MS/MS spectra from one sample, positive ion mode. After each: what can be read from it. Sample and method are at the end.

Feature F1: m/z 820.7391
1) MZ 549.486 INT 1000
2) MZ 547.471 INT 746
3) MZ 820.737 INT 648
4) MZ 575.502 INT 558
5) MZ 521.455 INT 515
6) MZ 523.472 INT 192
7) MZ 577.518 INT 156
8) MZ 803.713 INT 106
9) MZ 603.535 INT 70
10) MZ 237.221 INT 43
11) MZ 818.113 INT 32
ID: triacylglycerol; TG 48:2; C51H94O6; [M+NH4]+. RT 10.1 min.
Peak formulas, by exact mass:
  m/z 237.221 C16H29O+
  m/z 521.455 C33H61O4+
  m/z 523.472 C33H63O4+
  m/z 547.471 C35H63O4+
  m/z 549.486 C35H65O4+
  m/z 575.502 C37H67O4+
  m/z 577.518 C37H69O4+
  m/z 603.535 C39H71O4+
  m/z 803.713 C51H95O6+ loss of NH3
  m/z 820.737 C51H98NO6+ precursor

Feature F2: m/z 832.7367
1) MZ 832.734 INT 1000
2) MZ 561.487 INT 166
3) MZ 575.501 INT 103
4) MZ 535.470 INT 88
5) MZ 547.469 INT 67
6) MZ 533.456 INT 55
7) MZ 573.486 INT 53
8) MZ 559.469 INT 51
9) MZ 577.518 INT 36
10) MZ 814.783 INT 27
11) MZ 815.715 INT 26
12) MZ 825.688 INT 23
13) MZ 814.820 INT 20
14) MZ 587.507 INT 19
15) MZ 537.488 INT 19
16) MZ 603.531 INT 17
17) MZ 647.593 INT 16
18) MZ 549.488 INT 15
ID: [M+NH4]+ of TG 49:3, C52H94O6 (rule-based lipid annotation). RT 10.1 min.
Peak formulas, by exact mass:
  m/z 533.456 C34H61O4+
  m/z 535.470 C34H63O4+
  m/z 537.488 C34H65O4+
  m/z 547.469 C35H63O4+
  m/z 549.488 C35H65O4+
  m/z 559.469 C36H63O4+
  m/z 561.487 C36H65O4+
  m/z 573.486 C37H65O4+
  m/z 575.501 C37H67O4+
  m/z 577.518 C37H69O4+
  m/z 603.531 C39H71O4+
  m/z 647.593 C42H79O4+
  m/z 815.715 C52H95O6+ loss of NH3
  m/z 832.734 C52H98NO6+ precursor

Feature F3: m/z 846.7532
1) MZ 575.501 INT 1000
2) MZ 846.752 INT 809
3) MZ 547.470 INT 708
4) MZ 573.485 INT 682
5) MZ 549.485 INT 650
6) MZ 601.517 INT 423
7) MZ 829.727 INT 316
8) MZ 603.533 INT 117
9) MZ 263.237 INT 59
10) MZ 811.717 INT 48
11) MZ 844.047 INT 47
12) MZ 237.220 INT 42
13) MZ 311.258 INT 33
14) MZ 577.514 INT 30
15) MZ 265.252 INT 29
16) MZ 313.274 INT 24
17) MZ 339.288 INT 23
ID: Level 3: TG 50:3 | C53H96O6 | [M+NH4]+. RT 10.1 min.
Peak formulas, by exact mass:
  m/z 237.220 C16H29O+
  m/z 263.237 C18H31O+
  m/z 547.470 C35H63O4+
  m/z 549.485 C35H65O4+
  m/z 573.485 C37H65O4+
  m/z 575.501 C37H67O4+
  m/z 601.517 C39H69O4+
  m/z 603.533 C39H71O4+
  m/z 811.717 C53H95O5+ loss of H2O + NH3
  m/z 829.727 C53H97O6+ loss of NH3
  m/z 846.752 C53H100NO6+ precursor

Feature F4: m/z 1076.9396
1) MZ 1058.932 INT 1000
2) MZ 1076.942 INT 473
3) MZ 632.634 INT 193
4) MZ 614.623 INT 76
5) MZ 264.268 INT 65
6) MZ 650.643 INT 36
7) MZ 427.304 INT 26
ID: [M+H]+ of HexCer 60:3;O3, C66H125NO9. RT 10.1 min.
Peak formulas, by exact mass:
  m/z 264.268 C18H34N+
  m/z 614.623 C42H80NO+
  m/z 632.634 C42H82NO2+
  m/z 1058.932 C66H124NO8+ loss of H2O
  m/z 1076.942 C66H126NO9+ precursor

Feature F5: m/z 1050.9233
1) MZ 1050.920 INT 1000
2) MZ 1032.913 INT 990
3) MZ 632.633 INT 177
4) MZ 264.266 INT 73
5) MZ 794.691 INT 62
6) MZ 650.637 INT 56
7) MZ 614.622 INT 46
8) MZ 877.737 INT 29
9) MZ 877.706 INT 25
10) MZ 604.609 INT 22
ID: Likely formula C64H123NO9 ([M+H]+, ion C64H124NO9+). RT 10.2 min.
Possible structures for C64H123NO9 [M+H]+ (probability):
  CCCCCCCCCCCCCC=CC(O)C(COC1OC(CO)C(O)C(O)C1OC(=O)CCCCCCCCCCCCCCC)NC(=O)CCCCCCCCCCCCCCCCCCCCCCC (in silico) (17%)
  CCCCCCCCCCCCCC=CC(O)C(COC1OC(COC(=O)CCCCCCCCCCCCCCC)C(O)C(O)C1O)NC(=O)CCCCCCCCCCCCCCCCCCCCCCC (in silico) (7%)
  none of these (76%)
Peak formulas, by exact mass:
  m/z 614.622 C42H80NO+
  m/z 632.633 C42H82NO2+
  m/z 1032.913 C64H122NO8+ loss of H2O
  m/z 1050.920 C64H124NO9+ precursor

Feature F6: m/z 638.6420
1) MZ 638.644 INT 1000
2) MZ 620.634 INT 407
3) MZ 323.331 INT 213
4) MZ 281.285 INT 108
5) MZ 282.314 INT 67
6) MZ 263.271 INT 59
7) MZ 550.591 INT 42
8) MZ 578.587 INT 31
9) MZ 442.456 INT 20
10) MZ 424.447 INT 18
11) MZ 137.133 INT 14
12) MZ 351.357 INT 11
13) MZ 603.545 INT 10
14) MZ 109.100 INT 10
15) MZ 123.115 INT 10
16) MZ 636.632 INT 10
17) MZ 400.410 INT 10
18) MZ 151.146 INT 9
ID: Likely formula C41H83NO3 ([M+H]+, ion C41H84NO3+). RT 10.2 min.
Peak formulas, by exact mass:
  m/z 263.271 C19H35+
  m/z 281.285 C19H37O+
  m/z 282.314 C19H40N+
  m/z 323.331 C22H43O+
  m/z 550.591 C37H76NO+ loss of C4H8O2
  m/z 578.587 C38H76NO2+ loss of C3H8O
  m/z 620.634 C41H82NO2+ loss of H2O
  m/z 638.644 C41H84NO3+ precursor

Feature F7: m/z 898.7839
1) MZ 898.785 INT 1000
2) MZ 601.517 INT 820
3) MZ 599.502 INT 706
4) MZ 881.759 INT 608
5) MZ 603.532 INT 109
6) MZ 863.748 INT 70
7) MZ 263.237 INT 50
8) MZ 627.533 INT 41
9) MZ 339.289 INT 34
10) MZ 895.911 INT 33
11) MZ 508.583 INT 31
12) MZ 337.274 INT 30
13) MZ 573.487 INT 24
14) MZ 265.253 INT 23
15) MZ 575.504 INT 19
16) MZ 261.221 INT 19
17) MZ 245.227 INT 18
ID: [M+NH4]+ of TG 54:5, C57H100O6 (rule-based lipid annotation). RT 10.2 min.
Peak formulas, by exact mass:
  m/z 263.237 C18H31O+
  m/z 339.289 C21H39O3+
  m/z 599.502 C39H67O4+
  m/z 601.517 C39H69O4+
  m/z 603.532 C39H71O4+
  m/z 627.533 C41H71O4+
  m/z 863.748 C57H99O5+ loss of H2O + NH3
  m/z 881.759 C57H101O6+ loss of NH3
  m/z 898.785 C57H104NO6+ precursor

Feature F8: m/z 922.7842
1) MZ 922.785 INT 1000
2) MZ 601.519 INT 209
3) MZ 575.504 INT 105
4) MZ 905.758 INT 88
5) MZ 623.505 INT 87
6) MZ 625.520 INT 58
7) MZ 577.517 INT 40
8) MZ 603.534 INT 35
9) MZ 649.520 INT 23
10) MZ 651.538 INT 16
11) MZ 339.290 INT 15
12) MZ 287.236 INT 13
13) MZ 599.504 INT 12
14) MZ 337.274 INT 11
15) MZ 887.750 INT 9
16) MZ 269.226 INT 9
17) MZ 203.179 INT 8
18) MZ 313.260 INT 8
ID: Level 3: TG 56:7 | C59H100O6 | [M+NH4]+. RT 10.2 min.
Peak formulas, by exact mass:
  m/z 269.226 C20H29+
  m/z 287.236 C20H31O+
  m/z 337.274 C21H37O3+
  m/z 339.290 C21H39O3+
  m/z 575.504 C37H67O4+
  m/z 577.517 C37H69O4+
  m/z 599.504 C39H67O4+
  m/z 601.519 C39H69O4+
  m/z 603.534 C39H71O4+
  m/z 623.505 C41H67O4+
  m/z 625.520 C41H69O4+
  m/z 649.520 C43H69O4+
  m/z 887.750 C59H99O5+ loss of H2O + NH3
  m/z 905.758 C59H101O6+ loss of NH3
  m/z 922.785 C59H104NO6+ precursor

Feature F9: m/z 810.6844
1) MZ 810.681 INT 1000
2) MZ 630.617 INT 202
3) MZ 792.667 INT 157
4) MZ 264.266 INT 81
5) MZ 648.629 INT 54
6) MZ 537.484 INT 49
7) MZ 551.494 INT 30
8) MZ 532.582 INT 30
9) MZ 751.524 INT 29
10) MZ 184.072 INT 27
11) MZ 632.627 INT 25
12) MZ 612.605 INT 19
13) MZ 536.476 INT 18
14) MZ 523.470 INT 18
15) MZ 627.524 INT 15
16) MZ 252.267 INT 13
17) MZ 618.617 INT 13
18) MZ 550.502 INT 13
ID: [M+H]+ of HexCer 18:1;O2/24:1, C48H91NO8 (rule-based lipid annotation). RT 10.3 min.
Peak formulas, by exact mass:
  m/z 252.267 C17H34N+
  m/z 264.266 C18H34N+
  m/z 523.470 C33H63O4+
  m/z 532.582 C37H74N+
  m/z 537.484 C34H65O4+
  m/z 612.605 C42H78NO+
  m/z 618.617 C41H80NO2+
  m/z 630.617 C42H80NO2+
  m/z 632.627 C46H80+•
  m/z 648.629 C42H82NO3+
  m/z 792.667 C48H90NO7+ loss of H2O
  m/z 810.681 C48H92NO8+ precursor

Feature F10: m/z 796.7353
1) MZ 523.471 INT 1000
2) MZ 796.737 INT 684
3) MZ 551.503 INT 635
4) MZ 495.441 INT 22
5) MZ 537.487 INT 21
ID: [M+NH4]+ of TG 46:0, C49H94O6 (rule-based lipid annotation). RT 10.3 min.
Peak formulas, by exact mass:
  m/z 523.471 C33H63O4+
  m/z 551.503 C35H67O4+
  m/z 796.737 C49H98NO6+ precursor

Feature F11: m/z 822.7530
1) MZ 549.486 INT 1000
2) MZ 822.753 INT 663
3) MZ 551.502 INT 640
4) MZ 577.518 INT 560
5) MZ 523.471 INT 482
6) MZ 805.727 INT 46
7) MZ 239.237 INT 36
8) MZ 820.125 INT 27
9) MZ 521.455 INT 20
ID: Level 3: TG 48:1 | C51H96O6 | [M+NH4]+. RT 10.3 min.
Peak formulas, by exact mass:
  m/z 523.471 C33H63O4+
  m/z 549.486 C35H65O4+
  m/z 551.502 C35H67O4+
  m/z 577.518 C37H69O4+
  m/z 805.727 C51H97O6+ loss of NH3
  m/z 822.753 C51H100NO6+ precursor

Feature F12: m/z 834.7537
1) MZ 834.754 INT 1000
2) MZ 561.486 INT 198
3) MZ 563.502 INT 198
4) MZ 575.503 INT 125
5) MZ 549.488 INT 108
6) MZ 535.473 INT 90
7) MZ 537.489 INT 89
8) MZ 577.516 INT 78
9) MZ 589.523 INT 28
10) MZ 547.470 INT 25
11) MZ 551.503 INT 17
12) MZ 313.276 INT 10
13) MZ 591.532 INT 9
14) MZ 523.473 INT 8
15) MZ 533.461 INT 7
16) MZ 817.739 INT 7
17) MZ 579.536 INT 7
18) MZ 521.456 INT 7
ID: Lipid: TG 49:2 (C52H96O6, [M+NH4]+). RT 10.3 min.
Peak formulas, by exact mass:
  m/z 523.473 C33H63O4+
  m/z 535.473 C34H63O4+
  m/z 537.489 C34H65O4+
  m/z 547.470 C35H63O4+
  m/z 549.488 C35H65O4+
  m/z 551.503 C35H67O4+
  m/z 561.486 C36H65O4+
  m/z 563.502 C36H67O4+
  m/z 575.503 C37H67O4+
  m/z 577.516 C37H69O4+
  m/z 591.532 C38H71O4+
  m/z 834.754 C52H100NO6+ precursor

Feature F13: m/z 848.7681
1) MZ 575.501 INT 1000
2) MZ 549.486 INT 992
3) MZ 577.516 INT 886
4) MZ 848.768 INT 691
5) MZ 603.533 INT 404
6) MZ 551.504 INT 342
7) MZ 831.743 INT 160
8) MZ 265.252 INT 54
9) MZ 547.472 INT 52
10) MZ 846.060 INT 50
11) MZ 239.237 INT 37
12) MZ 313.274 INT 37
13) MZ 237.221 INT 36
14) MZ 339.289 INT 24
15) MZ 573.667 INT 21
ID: Level 3: TG 50:2 | C53H98O6 | [M+NH4]+. RT 10.3 min.
Peak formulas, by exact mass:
  m/z 265.252 C18H33O+
  m/z 547.472 C35H63O4+
  m/z 549.486 C35H65O4+
  m/z 551.504 C35H67O4+
  m/z 575.501 C37H67O4+
  m/z 577.516 C37H69O4+
  m/z 603.533 C39H71O4+
  m/z 831.743 C53H99O6+ loss of NH3
  m/z 848.768 C53H102NO6+ precursor

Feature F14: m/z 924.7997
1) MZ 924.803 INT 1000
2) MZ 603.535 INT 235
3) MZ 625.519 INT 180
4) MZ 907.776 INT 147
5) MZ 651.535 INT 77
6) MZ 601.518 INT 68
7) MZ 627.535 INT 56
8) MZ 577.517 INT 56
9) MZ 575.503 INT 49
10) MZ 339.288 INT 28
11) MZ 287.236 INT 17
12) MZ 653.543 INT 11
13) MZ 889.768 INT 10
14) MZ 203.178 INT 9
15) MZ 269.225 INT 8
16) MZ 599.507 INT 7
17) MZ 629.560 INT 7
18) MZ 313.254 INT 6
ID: [M+NH4]+ of TG 56:6, C59H102O6 (rule-based lipid annotation). RT 10.3 min.
Peak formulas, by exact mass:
  m/z 287.236 C20H31O+
  m/z 339.288 C21H39O3+
  m/z 575.503 C37H67O4+
  m/z 577.517 C37H69O4+
  m/z 601.518 C39H69O4+
  m/z 603.535 C39H71O4+
  m/z 625.519 C41H69O4+
  m/z 627.535 C41H71O4+
  m/z 651.535 C43H71O4+
  m/z 889.768 C59H101O5+ loss of H2O + NH3
  m/z 907.776 C59H103O6+ loss of NH3
  m/z 924.803 C59H106NO6+ precursor

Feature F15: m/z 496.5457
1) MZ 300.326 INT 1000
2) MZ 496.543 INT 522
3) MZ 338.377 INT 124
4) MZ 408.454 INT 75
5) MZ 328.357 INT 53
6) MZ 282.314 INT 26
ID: Ion formula C33H70NO+; adduct and structure open. RT 10.4 min.
Peak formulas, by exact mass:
  m/z 300.326 C19H42NO+
  m/z 328.357 C21H46NO+
  m/z 338.377 C23H48N+
  m/z 408.454 C28H58N+ loss of C5H12O
  m/z 496.543 C33H70NO+ precursor

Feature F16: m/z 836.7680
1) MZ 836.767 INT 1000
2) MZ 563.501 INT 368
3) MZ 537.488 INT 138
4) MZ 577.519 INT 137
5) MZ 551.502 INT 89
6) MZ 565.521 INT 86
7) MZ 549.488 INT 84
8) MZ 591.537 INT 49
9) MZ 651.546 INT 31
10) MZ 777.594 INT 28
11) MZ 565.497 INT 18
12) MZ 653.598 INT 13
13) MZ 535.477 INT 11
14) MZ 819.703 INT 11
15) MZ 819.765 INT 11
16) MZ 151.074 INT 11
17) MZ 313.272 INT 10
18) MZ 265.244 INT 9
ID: Lipid: TG 49:1 (C52H98O6, [M+NH4]+). RT 10.5 min.
Peak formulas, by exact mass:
  m/z 537.488 C34H65O4+
  m/z 549.488 C35H65O4+
  m/z 551.502 C35H67O4+
  m/z 563.501 C36H67O4+
  m/z 577.519 C37H69O4+
  m/z 836.767 C52H102NO6+ precursor

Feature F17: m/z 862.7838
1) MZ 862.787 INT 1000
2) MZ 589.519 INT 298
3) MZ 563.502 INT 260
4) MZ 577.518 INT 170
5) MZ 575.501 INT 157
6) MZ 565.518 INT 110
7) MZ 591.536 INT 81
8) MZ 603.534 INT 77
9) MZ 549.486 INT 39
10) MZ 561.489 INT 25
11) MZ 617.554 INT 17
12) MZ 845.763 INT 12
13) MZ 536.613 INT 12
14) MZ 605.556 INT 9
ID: Lipid: TG 51:2 (C54H100O6, [M+NH4]+). RT 10.5 min.
Peak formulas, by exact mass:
  m/z 549.486 C35H65O4+
  m/z 561.489 C36H65O4+
  m/z 563.502 C36H67O4+
  m/z 565.518 C36H69O4+
  m/z 575.501 C37H67O4+
  m/z 577.518 C37H69O4+
  m/z 589.519 C38H69O4+
  m/z 591.536 C38H71O4+
  m/z 603.534 C39H71O4+
  m/z 862.787 C54H104NO6+ precursor

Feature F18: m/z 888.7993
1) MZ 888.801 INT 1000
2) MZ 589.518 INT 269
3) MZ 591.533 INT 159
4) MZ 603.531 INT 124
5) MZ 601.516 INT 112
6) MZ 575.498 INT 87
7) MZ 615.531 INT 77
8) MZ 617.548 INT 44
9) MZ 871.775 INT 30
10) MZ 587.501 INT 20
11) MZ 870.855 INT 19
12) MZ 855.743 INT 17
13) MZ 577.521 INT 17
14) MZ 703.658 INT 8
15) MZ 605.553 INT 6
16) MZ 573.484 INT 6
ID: Level 3: TG 53:3 | C56H102O6 | [M+NH4]+. Sum composition; the individual chains are not resolved. RT 10.6 min.
Peak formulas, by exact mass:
  m/z 575.498 C37H67O4+
  m/z 587.501 C38H67O4+
  m/z 589.518 C38H69O4+
  m/z 591.533 C38H71O4+
  m/z 601.516 C39H69O4+
  m/z 603.531 C39H71O4+
  m/z 615.531 C40H71O4+
  m/z 617.548 C40H73O4+
  m/z 871.775 C56H103O6+ loss of NH3
  m/z 888.801 C56H106NO6+ precursor

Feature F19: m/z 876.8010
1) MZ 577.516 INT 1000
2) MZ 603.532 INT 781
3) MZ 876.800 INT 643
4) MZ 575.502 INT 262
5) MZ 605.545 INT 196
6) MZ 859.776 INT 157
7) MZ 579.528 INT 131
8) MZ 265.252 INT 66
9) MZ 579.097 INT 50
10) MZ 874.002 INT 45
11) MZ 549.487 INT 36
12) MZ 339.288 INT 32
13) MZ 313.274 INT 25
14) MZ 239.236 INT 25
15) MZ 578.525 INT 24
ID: triacylglycerol; TG 52:2; C55H102O6; [M+NH4]+. RT 10.6 min.
Peak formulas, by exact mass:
  m/z 265.252 C18H33O+
  m/z 575.502 C37H67O4+
  m/z 577.516 C37H69O4+
  m/z 603.532 C39H71O4+
  m/z 859.776 C55H103O6+ loss of NH3
  m/z 876.800 C55H106NO6+ precursor

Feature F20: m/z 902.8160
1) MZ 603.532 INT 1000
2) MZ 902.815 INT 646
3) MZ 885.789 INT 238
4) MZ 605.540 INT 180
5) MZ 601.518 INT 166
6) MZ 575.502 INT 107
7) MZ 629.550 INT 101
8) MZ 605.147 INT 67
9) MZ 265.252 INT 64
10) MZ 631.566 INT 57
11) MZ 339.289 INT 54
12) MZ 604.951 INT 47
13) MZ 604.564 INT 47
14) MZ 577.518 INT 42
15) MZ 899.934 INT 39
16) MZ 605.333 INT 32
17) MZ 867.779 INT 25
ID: [M+NH4]+ of TG 54:3, C57H104O6 (rule-based lipid annotation). RT 10.6 min.
Peak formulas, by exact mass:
  m/z 265.252 C18H33O+
  m/z 339.289 C21H39O3+
  m/z 575.502 C37H67O4+
  m/z 577.518 C37H69O4+
  m/z 601.518 C39H69O4+
  m/z 603.532 C39H71O4+
  m/z 604.564 C39H74NO3+
  m/z 605.540 C38H71NO4+•
  m/z 629.550 C41H73O4+
  m/z 631.566 C41H75O4+
  m/z 885.789 C57H105O6+ loss of NH3
  m/z 902.815 C57H108NO6+ precursor

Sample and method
Species: Mus musculus
Study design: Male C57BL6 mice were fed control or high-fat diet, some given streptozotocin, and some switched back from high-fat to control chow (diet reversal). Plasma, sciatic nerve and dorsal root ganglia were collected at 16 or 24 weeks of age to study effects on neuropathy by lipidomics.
Time: 24 weeks of age
Strain: C57BL/6
Treatment: high-fat diet, diet reversed to control
Material: sciatic nerve
Title: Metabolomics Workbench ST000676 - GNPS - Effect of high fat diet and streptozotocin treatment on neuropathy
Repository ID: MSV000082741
